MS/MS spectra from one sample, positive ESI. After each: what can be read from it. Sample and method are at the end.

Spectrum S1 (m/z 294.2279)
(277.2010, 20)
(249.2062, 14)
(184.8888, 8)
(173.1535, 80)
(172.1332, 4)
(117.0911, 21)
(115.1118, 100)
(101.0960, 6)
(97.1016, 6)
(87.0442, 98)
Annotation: Ion C14H32NO5+, likely [M+NH4]+ of C14H28O5; structure open. tR 4.6 min.
Structure candidates for C14H28O5 [M+NH4]+, most likely first: 2-[2-(2-butoxypropoxy)propoxy]propyl formate, CCCCOC(C)COC(C)COC(C)COC=O: 0.09; CCCCOCC(C)OCC(C)OCC(C)OC=O (in silico): 0.07; CCCCOCCCOCCCOCCCOC=O (in silico): 0.03; 2-[2-(2-butan-2-yloxypropoxy)propoxy]propyl formate, CCC(C)OC(C)COC(C)COC(C)COC=O: 0.03; something else: 0.78
Annotated peaks: 277.2010 C14H29O5+ (NH3 lost); 249.2062 C13H29O4+ (CH3NO lost); 173.1535 C10H21O2+; 117.0911 C6H13O2+; 115.1118 C7H15O+; 101.0960 C6H13O+; 97.1016 C7H13+; 87.0442 C4H7O2+

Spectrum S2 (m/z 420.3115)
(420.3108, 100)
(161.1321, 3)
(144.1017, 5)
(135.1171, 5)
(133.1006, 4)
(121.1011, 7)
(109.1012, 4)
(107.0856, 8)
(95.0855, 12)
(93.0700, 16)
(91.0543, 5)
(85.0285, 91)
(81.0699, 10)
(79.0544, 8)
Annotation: The ion is C25H42NO4+. Class: Fatty Acyls. tR 4.6 min.
Annotated peaks: 420.3108 C25H42NO4+ precursor; 144.1017 C7H14NO2+; 135.1171 C10H15+; 121.1011 C9H13+; 109.1012 C8H13+; 107.0856 C8H11+; 95.0855 C7H11+; 93.0700 C7H9+; 91.0543 C7H7+; 85.0285 C4H5O2+; 81.0699 C6H9+; 79.0544 C6H7+

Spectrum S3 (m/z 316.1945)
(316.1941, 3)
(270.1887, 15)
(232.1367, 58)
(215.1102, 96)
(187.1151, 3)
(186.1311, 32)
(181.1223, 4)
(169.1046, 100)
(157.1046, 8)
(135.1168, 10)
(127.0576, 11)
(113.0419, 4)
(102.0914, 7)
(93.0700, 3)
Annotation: Ion C16H30NO3S+, likely [M+H]+ of C16H29NO3S; structure open. tR 4.6 min.
Annotated peaks: 316.1941 C16H30NO3S+ precursor; 270.1887 C15H28NOS+ (CH2O2 lost); 232.1367 C11H22NO2S+ (C5H8O lost); 215.1102 C11H19O2S+; 186.1311 C10H20NS+; 169.1046 C10H17S+; 157.1046 C9H17S+; 135.1168 C10H15+; 127.0576 C7H11S+; 113.0419 C6H9S+; 102.0914 C5H12NO+

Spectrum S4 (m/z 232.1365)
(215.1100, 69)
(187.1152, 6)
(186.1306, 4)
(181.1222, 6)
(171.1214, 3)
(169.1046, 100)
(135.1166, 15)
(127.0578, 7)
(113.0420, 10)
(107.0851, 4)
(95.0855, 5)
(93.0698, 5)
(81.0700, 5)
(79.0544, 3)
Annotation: The ion is C11H22NO2S+. Class: Carboxylic acids and derivatives. May be an in-source fragment of S3. tR 4.6 min.
Annotated peaks: 215.1100 C11H19O2S+ (NH3 lost); 187.1152 C10H19OS+ (CH3NO lost); 181.1222 C11H17O2+ (H5NS lost); 169.1046 C10H17S+ (CH5NO2 lost); 135.1166 C10H15+ (CH7NO2S lost); 127.0578 C7H11S+; 113.0420 C6H9S+; 95.0855 C7H11+; 93.0698 C7H9+; 81.0700 C6H9+

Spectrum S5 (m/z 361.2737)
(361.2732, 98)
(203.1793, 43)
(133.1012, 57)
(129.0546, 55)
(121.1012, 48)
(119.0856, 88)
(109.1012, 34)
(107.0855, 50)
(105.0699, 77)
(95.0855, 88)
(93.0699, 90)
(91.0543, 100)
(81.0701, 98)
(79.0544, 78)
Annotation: The ion is C23H37O3+. Class: Fatty Acyls. tR 4.6 min.
Annotated peaks: 361.2732 C23H37O3+ precursor; 203.1793 C15H23+; 133.1012 C10H13+; 129.0546 C6H9O3+; 121.1012 C9H13+; 119.0856 C9H11+; 109.1012 C8H13+; 107.0855 C8H11+; 105.0699 C8H9+; 95.0855 C7H11+; 93.0699 C7H9+; 91.0543 C7H7+; 81.0701 C6H9+; 79.0544 C6H7+

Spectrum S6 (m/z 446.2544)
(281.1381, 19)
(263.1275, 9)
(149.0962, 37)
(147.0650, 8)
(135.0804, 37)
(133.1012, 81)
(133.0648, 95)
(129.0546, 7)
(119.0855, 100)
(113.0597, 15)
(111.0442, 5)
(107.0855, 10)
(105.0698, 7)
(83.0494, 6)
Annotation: Ion C25H36NO6+, likely [M+NH4]+ of C25H32O6; structure open. tR 4.7 min.
Structure candidates for C25H32O6 [M+NH4]+, most likely first: Cc1ccc(C2OC3COC(c4ccc(C(C)C)cc4)OC3C(C(O)CO)O2)cc1C: 0.19; Cc1ccc(C2OCC3OC(c4ccc(C(C)C)cc4)OC(C(O)CO)C3O2)cc1C: 0.10; Cc1ccc(C2OC(C(O)CO)C3OC(c4ccc(C)c(C)c4)OC(C)C3O2)cc1C: 0.05; something else: 0.66
Annotated peaks: 281.1381 C15H21O5+; 263.1275 C15H19O4+; 149.0962 C10H13O+; 147.0650 C6H11O4+; 135.0804 C9H11O+; 133.1012 C10H13+; 133.0648 C9H9O+; 129.0546 C6H9O3+; 119.0855 C9H11+; 113.0597 C6H9O2+; 111.0442 C6H7O2+; 107.0855 C8H11+; 105.0698 C8H9+; 83.0494 C5H7O+

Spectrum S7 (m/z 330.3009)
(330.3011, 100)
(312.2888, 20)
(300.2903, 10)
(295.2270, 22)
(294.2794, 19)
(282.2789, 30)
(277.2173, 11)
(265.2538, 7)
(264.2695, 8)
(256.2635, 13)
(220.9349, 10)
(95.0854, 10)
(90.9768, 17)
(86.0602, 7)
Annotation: The ion is C19H40NO3+. tR 4.7 min.
Annotated peaks: 330.3011 C19H40NO3+ precursor; 312.2888 C19H38NO2+ (H2O lost); 300.2903 C18H38NO2+ (CH2O lost); 294.2794 C19H36NO+ (2 H2O lost); 282.2789 C18H36NO+ (CH4O2 lost); 265.2538 C18H33O+ (CH7NO2 lost); 264.2695 C18H34N+ (CH6O3 lost); 256.2635 C16H34NO+ (C3H6O2 lost); 95.0854 C7H11+; 86.0602 C4H8NO+

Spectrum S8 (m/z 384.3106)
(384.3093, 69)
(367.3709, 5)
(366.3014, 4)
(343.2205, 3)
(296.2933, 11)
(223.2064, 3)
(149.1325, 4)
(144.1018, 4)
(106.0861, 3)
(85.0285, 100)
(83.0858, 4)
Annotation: The ion is C22H42NO4+. Class: Fatty Acyls. tR 4.7 min.
Annotated peaks: 384.3093 C22H42NO4+ precursor; 296.2933 C19H38NO+ (C3H4O3 lost); 144.1018 C7H14NO2+; 85.0285 C4H5O2+

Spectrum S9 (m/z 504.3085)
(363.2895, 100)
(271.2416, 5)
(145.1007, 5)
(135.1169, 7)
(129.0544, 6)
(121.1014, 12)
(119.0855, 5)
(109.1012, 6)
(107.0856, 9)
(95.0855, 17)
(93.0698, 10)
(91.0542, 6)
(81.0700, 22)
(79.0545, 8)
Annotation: Lipid: LPE 20:3 (C25H46NO7P, [M+H]+). tR 4.8 min.
Annotated peaks: 363.2895 C23H39O3+; 271.2416 C20H31+; 145.1007 C11H13+; 135.1169 C10H15+; 129.0544 C6H9O3+; 121.1014 C9H13+; 119.0855 C9H11+; 109.1012 C8H13+; 107.0856 C8H11+; 95.0855 C7H11+; 93.0698 C7H9+; 91.0542 C7H7+; 81.0700 C6H9+; 79.0545 C6H7+

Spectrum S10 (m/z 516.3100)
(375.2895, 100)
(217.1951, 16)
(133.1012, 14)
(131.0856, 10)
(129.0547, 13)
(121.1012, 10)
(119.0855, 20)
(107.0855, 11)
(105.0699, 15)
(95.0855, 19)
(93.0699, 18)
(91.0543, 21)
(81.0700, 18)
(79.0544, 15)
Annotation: lysophosphatidylethanolamine; LPE 21:4; C26H46NO7P; [M+H]+. tR 4.8 min.
Annotated peaks: 375.2895 C24H39O3+; 217.1951 C16H25+; 133.1012 C10H13+; 131.0856 C10H11+; 129.0547 C6H9O3+; 121.1012 C9H13+; 119.0855 C9H11+; 107.0855 C8H11+; 105.0699 C8H9+; 95.0855 C7H11+; 93.0699 C7H9+; 91.0543 C7H7+; 81.0700 C6H9+; 79.0544 C6H7+

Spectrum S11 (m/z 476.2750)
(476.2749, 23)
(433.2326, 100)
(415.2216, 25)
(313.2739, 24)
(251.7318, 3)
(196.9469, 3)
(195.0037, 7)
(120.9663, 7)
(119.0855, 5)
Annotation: LPE 16:0, C21H44NO7P, [M+Na]+ (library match). The spectrum gives chain length, not branching or attachment site. (lysophosphatidylethanolamine). tR 4.9 min.
Annotated peaks: 476.2749 C21H44NNaO7P+ precursor; 433.2326 C19H39NaO7P+ (C2H5N lost); 415.2216 C19H37NaO6P+ (C2H7NO lost); 313.2739 C19H37O3+; 195.0037 C3H9NaO6P+

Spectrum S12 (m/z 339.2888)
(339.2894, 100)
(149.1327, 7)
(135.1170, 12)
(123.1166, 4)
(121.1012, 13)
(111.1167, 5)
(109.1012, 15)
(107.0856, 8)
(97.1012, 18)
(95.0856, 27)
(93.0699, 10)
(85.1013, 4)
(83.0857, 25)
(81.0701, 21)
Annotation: The ion is C21H39O3+. Class: Glycerolipids. tR 4.9 min.
Annotated peaks: 339.2894 C21H39O3+ precursor; 149.1327 C11H17+; 135.1170 C10H15+; 123.1166 C9H15+; 121.1012 C9H13+; 111.1167 C8H15+; 109.1012 C8H13+; 107.0856 C8H11+; 97.1012 C7H13+; 95.0856 C7H11+; 93.0699 C7H9+; 85.1013 C6H13+; 83.0857 C6H11+; 81.0701 C6H9+

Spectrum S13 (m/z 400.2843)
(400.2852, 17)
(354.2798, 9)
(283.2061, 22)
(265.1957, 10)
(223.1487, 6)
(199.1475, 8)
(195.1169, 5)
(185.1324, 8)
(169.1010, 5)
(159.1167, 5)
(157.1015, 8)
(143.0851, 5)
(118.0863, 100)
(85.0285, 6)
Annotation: The ion is C25H38NO3+. Class: Carboxylic acids and derivatives. tR 4.9 min.
Annotated peaks: 400.2852 C25H38NO3+ precursor; 354.2798 C24H36NO+ (CH2O2 lost); 283.2061 C20H27O+; 265.1957 C20H25+; 223.1487 C17H19+; 199.1475 C15H19+; 195.1169 C15H15+; 185.1324 C14H17+; 169.1010 C13H13+; 159.1167 C12H15+; 157.1015 C12H13+; 143.0851 C11H11+; 118.0863 C5H12NO2+; 85.0285 C4H5O2+

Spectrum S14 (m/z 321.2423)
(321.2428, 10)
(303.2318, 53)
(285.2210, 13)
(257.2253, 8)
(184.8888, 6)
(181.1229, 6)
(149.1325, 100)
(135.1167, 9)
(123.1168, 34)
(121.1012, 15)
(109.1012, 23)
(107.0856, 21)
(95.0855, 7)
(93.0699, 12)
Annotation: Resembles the [M+H]+ spectrum of 7-ethenyl-1,4a,7-trimethyl-3,4,4b,5,6,9,10,10a-octahydro-2H-phenanthrene-1-carboxylic acid (C=CC1(C)C=C2CCC3C(C)(C(=O)O)CCCC3(C)C2CC1, m/z 303.2319); the precursor differs by +H2O. That gives C20H33O3+. The link is tentative. tR 4.9 min.
Annotated peaks: 321.2428 C20H33O3+ precursor; 303.2318 C20H31O2+ (H2O lost); 285.2210 C20H29O+ (2 H2O lost); 257.2253 C19H29+ (CH2O2 + H2O lost); 149.1325 C11H17+; 135.1167 C10H15+; 123.1168 C9H15+; 121.1012 C9H13+; 109.1012 C8H13+; 107.0856 C8H11+; 95.0855 C7H11+; 93.0699 C7H9+

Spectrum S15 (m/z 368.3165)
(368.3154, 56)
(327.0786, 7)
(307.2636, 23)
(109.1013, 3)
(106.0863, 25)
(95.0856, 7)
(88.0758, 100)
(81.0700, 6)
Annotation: [M+H]+ of FA 18:2 amide of diethanolamine, C22H41NO3. tR 4.9 min.
Annotated peaks: 368.3154 C22H42NO3+ precursor; 307.2636 C20H35O2+ (C2H7NO lost); 106.0863 C4H12NO2+; 95.0856 C7H11+; 88.0758 C4H10NO+; 81.0700 C6H9+

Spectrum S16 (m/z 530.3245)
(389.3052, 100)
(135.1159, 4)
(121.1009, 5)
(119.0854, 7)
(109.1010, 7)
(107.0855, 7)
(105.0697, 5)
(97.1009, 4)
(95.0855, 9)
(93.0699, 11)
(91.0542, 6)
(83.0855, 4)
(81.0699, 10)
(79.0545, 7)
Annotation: [M+H]+ of LPE 22:4, C27H48NO7P (rule-based lipid annotation). tR 5.0 min.
Annotated peaks: 389.3052 C25H41O3+; 121.1009 C9H13+; 119.0854 C9H11+; 109.1010 C8H13+; 107.0855 C8H11+; 105.0697 C8H9+; 95.0855 C7H11+; 93.0699 C7H9+; 91.0542 C7H7+; 83.0855 C6H11+; 81.0699 C6H9+; 79.0545 C6H7+

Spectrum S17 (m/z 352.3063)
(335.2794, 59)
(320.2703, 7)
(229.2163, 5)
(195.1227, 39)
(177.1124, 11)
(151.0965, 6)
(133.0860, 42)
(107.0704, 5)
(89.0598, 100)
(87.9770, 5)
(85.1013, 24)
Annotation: Ion C18H42NO5+, likely [M+NH4]+ of C18H38O5; structure open. Class: Organooxygen compounds. tR 5.0 min.
Structure candidates for C18H38O5 [M+NH4]+, most likely first: 2-[2-[2-(2-decoxyethoxy)ethoxy]ethoxy]ethanol, CCCCCCCCCCOCCOCCOCCOCCO: 0.37; 2-[2-[2-[2-(8-methylnonoxy)ethoxy]ethoxy]ethoxy]ethanol, CC(C)CCCCCCCOCCOCCOCCOCCO: 0.05; something else: 0.58
Annotated peaks: 335.2794 C18H39O5+ (NH3 lost); 195.1227 C8H19O5+; 151.0965 C6H15O4+; 107.0704 C4H11O3+; 85.1013 C6H13+

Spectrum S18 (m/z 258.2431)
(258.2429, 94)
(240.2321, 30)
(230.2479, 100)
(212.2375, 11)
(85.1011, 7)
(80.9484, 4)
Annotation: Ion C15H32NO2+, likely [M+H]+ of C15H31NO2; structure open. tR 5.0 min.
Annotated peaks: 258.2429 C15H32NO2+ precursor; 240.2321 C15H30NO+ (H2O lost); 230.2479 C14H32NO+ (CO lost); 212.2375 C14H30N+ (CH2O2 lost); 85.1011 C6H13+

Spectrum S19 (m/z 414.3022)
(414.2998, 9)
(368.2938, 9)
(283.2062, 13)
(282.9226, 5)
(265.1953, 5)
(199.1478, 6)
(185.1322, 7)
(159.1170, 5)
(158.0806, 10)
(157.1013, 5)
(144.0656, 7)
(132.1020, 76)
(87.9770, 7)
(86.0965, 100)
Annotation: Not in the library, but it fragments like FA 20:4 amide of leucine offset by -4.0313 = -H4. Likely C26H39NO3, observed as [M+H]+. Treat the relationship as a lead only. tR 5.1 min.
Annotated peaks: 414.2998 C26H40NO3+ precursor; 283.2062 C20H27O+; 265.1953 C20H25+; 199.1478 C15H19+; 185.1322 C14H17+; 159.1170 C12H15+; 157.1013 C12H13+; 132.1020 C6H14NO2+; 86.0965 C5H12N+

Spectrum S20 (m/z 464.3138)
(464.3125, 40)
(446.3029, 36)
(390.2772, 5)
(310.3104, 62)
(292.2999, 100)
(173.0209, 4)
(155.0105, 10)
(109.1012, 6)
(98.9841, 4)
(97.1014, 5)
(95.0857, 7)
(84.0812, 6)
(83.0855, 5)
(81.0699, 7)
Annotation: Ion C23H47NO6P+, likely [M+H]+ of C23H46NO6P; structure open. Class: Glycerophospholipids. tR 5.2 min.
Structure candidates for C23H46NO6P [M+H]+, most likely first: CCCCCC=CCC=CCCCCCCCCNCCOP(=O)(O)OCC(O)CO (in silico): 0.13; something else: 0.87
Annotated peaks: 464.3125 C23H47NO6P+ precursor; 446.3029 C23H45NO5P+ (H2O lost); 390.2772 C20H41NO4P+ (C3H6O2 lost); 310.3104 C20H40NO+; 292.2999 C20H38N+; 155.0105 C3H8O5P+; 109.1012 C8H13+; 98.9841 H4O4P+; 97.1014 C7H13+; 95.0857 C7H11+; 84.0812 C5H10N+; 83.0855 C6H11+; 81.0699 C6H9+

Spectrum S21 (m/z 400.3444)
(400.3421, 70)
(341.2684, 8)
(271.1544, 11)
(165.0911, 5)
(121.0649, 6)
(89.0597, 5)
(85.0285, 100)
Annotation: The ion is C23H46NO4+. Class: Fatty Acyls. tR 5.3 min.
Annotated peaks: 400.3421 C23H46NO4+ precursor; 341.2684 C20H37O4+ (C3H9N lost); 165.0911 C10H13O2+; 121.0649 C8H9O+; 85.0285 C4H5O2+

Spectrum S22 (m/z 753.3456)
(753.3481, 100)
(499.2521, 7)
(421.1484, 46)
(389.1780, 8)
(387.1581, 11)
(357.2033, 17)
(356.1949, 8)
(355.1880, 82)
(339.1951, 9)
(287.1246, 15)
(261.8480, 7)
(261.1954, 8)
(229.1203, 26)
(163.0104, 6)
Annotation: Not annotated. tR 5.3 min.

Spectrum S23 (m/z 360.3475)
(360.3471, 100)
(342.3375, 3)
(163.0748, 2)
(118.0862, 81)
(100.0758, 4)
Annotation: Ion formula probably C21H46NO3+. tR 5.3 min.
Annotated peaks: 360.3471 C21H46NO3+ precursor; 342.3375 C21H44NO2+ (H2O lost); 118.0862 C5H12NO2+; 100.0758 C5H10NO+

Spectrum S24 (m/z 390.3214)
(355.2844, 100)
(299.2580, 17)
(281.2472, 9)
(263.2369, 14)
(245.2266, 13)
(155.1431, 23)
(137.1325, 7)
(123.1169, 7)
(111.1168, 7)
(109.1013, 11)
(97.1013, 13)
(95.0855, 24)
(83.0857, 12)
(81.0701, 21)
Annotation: The ion is C21H44NO5+. tR 5.4 min.
Annotated peaks: 355.2844 C21H39O4+ (H2O + NH3 lost); 299.2580 C18H35O3+ (C3H9NO2 lost); 281.2472 C18H33O2+; 263.2369 C18H31O+; 245.2266 C18H29+; 155.1431 C10H19O+; 137.1325 C10H17+; 123.1169 C9H15+; 111.1168 C8H15+; 109.1013 C8H13+; 97.1013 C7H13+; 95.0855 C7H11+; 83.0857 C6H11+; 81.0701 C6H9+

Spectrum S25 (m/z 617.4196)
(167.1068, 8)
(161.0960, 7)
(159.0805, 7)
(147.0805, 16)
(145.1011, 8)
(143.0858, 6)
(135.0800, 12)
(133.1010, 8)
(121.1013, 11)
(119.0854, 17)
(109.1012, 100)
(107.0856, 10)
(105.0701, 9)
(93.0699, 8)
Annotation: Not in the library, but it fragments like Fucoxanthin (CC(=O)OC1CC(C)(C)C(=C=CC(C)=CC=CC(C)=CC=CC=C(C)C=CC=C(C)C(=O)CC23OC2(C)CC(O)CC3(C)C)C(C)(O)C1) offset by -42.0106 = -C2H2O. So [M+H]+ of C40H56O5. The scaffold is a hypothesis. tR 5.5 min.
Annotated peaks: 161.0960 C11H13O+; 159.0805 C11H11O+; 147.0805 C10H11O+; 145.1011 C11H13+; 143.0858 C11H11+; 135.0800 C9H11O+; 133.1010 C10H13+; 121.1013 C9H13+; 119.0854 C9H11+; 109.1012 C8H13+; 107.0856 C8H11+; 105.0701 C8H9+; 93.0699 C7H9+

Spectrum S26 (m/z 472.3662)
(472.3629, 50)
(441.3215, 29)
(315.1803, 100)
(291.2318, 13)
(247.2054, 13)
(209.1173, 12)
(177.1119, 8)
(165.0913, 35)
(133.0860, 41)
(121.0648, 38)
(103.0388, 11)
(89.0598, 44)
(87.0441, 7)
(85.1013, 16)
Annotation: Ion C26H50NO6+, likely [M+NH4]+ of C26H46O6; structure open. Class: Benzene and substituted derivatives. tR 5.6 min.
Structure candidates for C26H46O6 [M+NH4]+, most likely first: CCCCCCCC(C)(C)c1ccc(OCCOCCOCCOCCOCCO)cc1 (in silico): 0.07; CCCCCCCCCCc1ccc(OCCOCCOCCOCCOCCO)cc1 (in silico): 0.06; something else: 0.87
Annotated peaks: 472.3629 C26H50NO6+ precursor; 441.3215 C25H45O6+ (CH5N lost); 315.1803 C16H27O6+; 247.2054 C17H27O+; 209.1173 C12H17O3+; 165.0913 C10H13O2+; 121.0648 C8H9O+; 103.0388 C4H7O3+; 87.0441 C4H7O2+; 85.1013 C6H13+

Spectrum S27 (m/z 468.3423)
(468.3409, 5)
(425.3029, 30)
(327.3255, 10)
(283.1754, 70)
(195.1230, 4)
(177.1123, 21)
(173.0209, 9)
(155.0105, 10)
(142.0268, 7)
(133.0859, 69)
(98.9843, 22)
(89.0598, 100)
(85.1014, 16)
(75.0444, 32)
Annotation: The ion is C23H51NO6P+. Class: Glycerophospholipids. tR 5.6 min.
Annotated peaks: 468.3409 C23H51NO6P+ precursor; 425.3029 C21H46O6P+ (C2H5N lost); 327.3255 C21H43O2+; 173.0209 C3H10O6P+; 155.0105 C3H8O5P+; 142.0268 C2H9NO4P+; 98.9843 H4O4P+; 85.1014 C6H13+; 75.0444 C3H7O2+

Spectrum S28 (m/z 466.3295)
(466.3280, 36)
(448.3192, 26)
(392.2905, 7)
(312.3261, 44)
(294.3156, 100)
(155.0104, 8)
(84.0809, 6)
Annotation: Ion C23H49NO6P+, likely [M+H]+ of C23H48NO6P; structure open. Class: Glycerophospholipids. tR 5.7 min.
Annotated peaks: 466.3280 C23H49NO6P+ precursor; 448.3192 C23H47NO5P+ (H2O lost); 392.2905 C20H43NO4P+ (C3H6O2 lost); 312.3261 C20H42NO+; 294.3156 C20H40N+; 155.0104 C3H8O5P+; 84.0809 C5H10N+

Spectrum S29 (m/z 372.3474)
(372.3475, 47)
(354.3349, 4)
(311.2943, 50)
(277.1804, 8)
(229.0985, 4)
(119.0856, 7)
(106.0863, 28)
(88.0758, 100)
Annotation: Ion C22H46NO3+, likely [M+H]+ of C22H45NO3; structure open. Class: Fatty Acyls. tR 5.9 min.
Structure candidates for C22H45NO3 [M+H]+, most likely first: 2-(2-hydroxyethylamino)ethyl octadecanoate, CCCCCCCCCCCCCCCCCC(=O)OCCNCCO: 0.19; N,N-bis(2-hydroxyethyl)octadecanamide, CCCCCCCCCCCCCCCCCC(=O)N(CCO)CCO: 0.16; something else: 0.65
Annotated peaks: 372.3475 C22H46NO3+ precursor; 354.3349 C22H44NO2+ (H2O lost); 311.2943 C20H39O2+ (C2H7NO lost); 119.0856 C9H11+; 106.0863 C4H12NO2+; 88.0758 C4H10NO+

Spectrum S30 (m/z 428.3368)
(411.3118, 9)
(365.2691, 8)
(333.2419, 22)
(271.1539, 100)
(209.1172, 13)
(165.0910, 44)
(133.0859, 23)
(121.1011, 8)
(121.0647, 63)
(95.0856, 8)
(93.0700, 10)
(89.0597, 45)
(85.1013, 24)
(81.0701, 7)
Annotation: Ion C24H46NO5+, likely [M+NH4]+ of C24H42O5; structure open. tR 5.9 min.
Annotated peaks: 411.3118 C24H43O5+ (NH3 lost); 365.2691 C22H37O4+ (C2H9NO lost); 333.2419 C21H33O3+ (C3H13NO2 lost); 271.1539 C14H23O5+; 209.1172 C12H17O3+; 165.0910 C10H13O2+; 121.1011 C9H13+; 121.0647 C8H9O+; 95.0856 C7H11+; 93.0700 C7H9+; 85.1013 C6H13+; 81.0701 C6H9+

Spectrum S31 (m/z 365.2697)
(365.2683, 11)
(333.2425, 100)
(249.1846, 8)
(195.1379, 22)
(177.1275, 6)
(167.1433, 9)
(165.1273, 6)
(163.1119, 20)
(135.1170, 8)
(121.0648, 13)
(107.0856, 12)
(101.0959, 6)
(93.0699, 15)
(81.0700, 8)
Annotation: Ion C22H37O4+, likely [M+H]+ of C22H36O4; structure open. tR 6.0 min.
Annotated peaks: 365.2683 C22H37O4+ precursor; 333.2425 C21H33O3+ (CH4O lost); 249.1846 C16H25O2+; 195.1379 C12H19O2+; 177.1275 C12H17O+; 167.1433 C11H19O+; 165.1273 C11H17O+; 163.1119 C11H15O+; 135.1170 C10H15+; 121.0648 C8H9O+; 107.0856 C8H11+; 101.0959 C6H13O+; 93.0699 C7H9+; 81.0700 C6H9+

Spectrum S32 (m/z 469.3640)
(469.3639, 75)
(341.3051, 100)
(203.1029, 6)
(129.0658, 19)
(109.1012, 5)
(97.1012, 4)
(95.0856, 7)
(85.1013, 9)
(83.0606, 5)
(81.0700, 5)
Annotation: Formula only (level 4): C26H48N2O5, [M+H]+. tR 6.1 min.
Annotated peaks: 469.3639 C26H49N2O5+ precursor; 341.3051 C21H41O3+; 203.1029 C8H15N2O4+; 129.0658 C5H9N2O2+; 109.1012 C8H13+; 95.0856 C7H11+; 85.1013 C6H13+; 83.0606 C4H7N2+; 81.0700 C6H9+

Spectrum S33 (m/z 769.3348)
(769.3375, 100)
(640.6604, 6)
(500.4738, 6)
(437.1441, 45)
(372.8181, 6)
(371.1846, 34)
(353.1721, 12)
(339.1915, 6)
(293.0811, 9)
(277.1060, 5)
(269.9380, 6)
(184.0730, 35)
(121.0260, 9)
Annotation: No annotation. tR 6.2 min.

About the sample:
Source: Tunicata
Instrument: 6545 Q-TOF LC/MS
Preparation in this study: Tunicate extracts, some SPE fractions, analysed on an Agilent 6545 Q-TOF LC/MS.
Method: Agilent 6545 Q-TOF LC/MS
Material: tunicate
Study: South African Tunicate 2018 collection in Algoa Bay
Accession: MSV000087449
